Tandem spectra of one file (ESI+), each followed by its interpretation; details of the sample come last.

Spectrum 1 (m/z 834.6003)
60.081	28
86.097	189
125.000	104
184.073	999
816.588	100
phosphatidylcholine; PC 40:6; C48H84NO8P; [M+H]+. Observed at 351 s.
Annotated peaks: 86.097: C5H12N+ | 125.000: C2H6O4P+ | 184.073: C5H15NO4P+

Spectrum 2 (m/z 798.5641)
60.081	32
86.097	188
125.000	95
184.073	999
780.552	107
[M+H]+ of PC 36:4;O, C44H80NO9P. Observed at 351 s.
Annotated peaks: 86.097: C5H12N+ | 125.000: C2H6O4P+ | 184.073: C5H15NO4P+

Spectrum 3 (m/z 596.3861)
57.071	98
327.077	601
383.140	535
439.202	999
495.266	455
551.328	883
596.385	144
Unassigned. Observed at 343 s.

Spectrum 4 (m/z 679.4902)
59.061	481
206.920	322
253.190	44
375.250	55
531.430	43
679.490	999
Unknown. Observed at 344 s.

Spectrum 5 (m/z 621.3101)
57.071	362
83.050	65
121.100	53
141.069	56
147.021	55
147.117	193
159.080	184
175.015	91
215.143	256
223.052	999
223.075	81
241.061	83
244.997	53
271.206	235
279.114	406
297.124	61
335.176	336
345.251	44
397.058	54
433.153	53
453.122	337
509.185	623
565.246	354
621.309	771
Composition C33H51O7P2+; not identified further. Likely class: Benzene and substituted derivatives. Observed at 339 s.
Annotated peaks: 57.071: C4H9+ | 83.050: C5H7O+ | 141.069: C11H9+ | 147.021: C5H8O3P+ | 147.117: C11H15+ | 159.080: C11H11O+ | 175.015: C6H8O4P+ | 215.143: C15H19O+ | 223.052: C11H12O3P+ | 271.206: C19H27O+ | 335.176: C12H33O6P2+ | 509.185: C25H35O7P2+ | 621.309: precursor

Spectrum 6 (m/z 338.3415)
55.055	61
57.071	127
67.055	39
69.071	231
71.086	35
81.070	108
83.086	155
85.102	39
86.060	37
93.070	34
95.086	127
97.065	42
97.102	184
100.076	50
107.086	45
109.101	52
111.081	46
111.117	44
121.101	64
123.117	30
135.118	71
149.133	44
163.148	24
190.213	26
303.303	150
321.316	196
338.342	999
C22H43NO, seen as [M+H]+: FA 22:1 amide. Observed at 336 s.
Annotated peaks: 55.055: C4H7+ | 57.071: C4H9+ | 67.055: C5H7+ | 69.071: C5H9+ | 71.086: C5H11+ | 81.070: C6H9+ | 83.086: C6H11+ | 85.102: C6H13+ | 86.060: C4H8NO+ | 93.070: C7H9+ | 95.086: C7H11+ | 97.065: C6H9O+ | 97.102: C7H13+ | 100.076: C5H10NO+ | 107.086: C8H11+ | 109.101: C8H13+ | 111.081: C7H11O+ | 111.117: C8H15+ | 121.101: C9H13+ | 123.117: C9H15+ | 135.118: C10H15+ | 149.133: C11H17+ | 163.148: C12H19+ | 321.316: C22H41O+ loss of NH3 | 338.342: precursor

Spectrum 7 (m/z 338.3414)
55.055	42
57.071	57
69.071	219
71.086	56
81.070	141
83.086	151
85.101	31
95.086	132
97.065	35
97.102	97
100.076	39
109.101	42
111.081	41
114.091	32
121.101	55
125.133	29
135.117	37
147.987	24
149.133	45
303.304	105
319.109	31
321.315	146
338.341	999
C22H43NO, [M+H]+: FA 22:1 amide or an isomer (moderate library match). The chain is known only by its carbons and double bonds. Observed at 348 s.
Annotated peaks: 55.055: C4H7+ | 57.071: C4H9+ | 69.071: C5H9+ | 71.086: C5H11+ | 81.070: C6H9+ | 83.086: C6H11+ | 95.086: C7H11+ | 97.102: C7H13+ | 100.076: C5H10NO+ | 109.101: C8H13+ | 114.091: C6H12NO+ | 121.101: C9H13+ | 135.117: C10H15+ | 149.133: C11H17+ | 303.304: C22H39+ loss of H2O + NH3 | 321.315: C22H41O+ loss of NH3 | 338.341: precursor

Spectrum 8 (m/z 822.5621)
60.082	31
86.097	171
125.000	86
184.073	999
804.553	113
C46H81NO9P+; most likely C46H80NO9P as [M+H]+. No structure assigned. Observed at 322 s.
Annotated peaks: 86.097: C5H12N+ | 125.000: C2H6O4P+ | 184.073: C5H15NO4P+ | 804.553: C46H79NO8P+ loss of H2O

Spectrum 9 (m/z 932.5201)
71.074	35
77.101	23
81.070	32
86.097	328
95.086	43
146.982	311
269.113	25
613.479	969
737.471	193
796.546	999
No confident match or formula. Observed at 323 s.

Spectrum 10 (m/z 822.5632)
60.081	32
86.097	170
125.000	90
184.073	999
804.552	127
C46H81NO9P+; most likely C46H80NO9P as [M+H]+. No structure assigned. Observed at 346 s.
Annotated peaks: 86.097: C5H12N+ | 125.000: C2H6O4P+ | 184.073: C5H15NO4P+

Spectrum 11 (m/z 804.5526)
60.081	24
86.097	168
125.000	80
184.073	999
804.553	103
Lipid: PC 38:7 (C46H78NO8P, [M+H]+). Observed at 344 s.
Annotated peaks: 86.097: C5H12N+ | 125.000: C2H6O4P+ | 184.073: C5H15NO4P+ | 804.553: precursor

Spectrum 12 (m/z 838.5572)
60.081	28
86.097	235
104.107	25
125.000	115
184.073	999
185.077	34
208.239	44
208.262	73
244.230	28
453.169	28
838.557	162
Not annotated. Observed at 342 s.

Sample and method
Species: Homo sapiens
Acquired on: Q-Exactive HF
Sample: treatment: after mindfulness training; time: after training
Project: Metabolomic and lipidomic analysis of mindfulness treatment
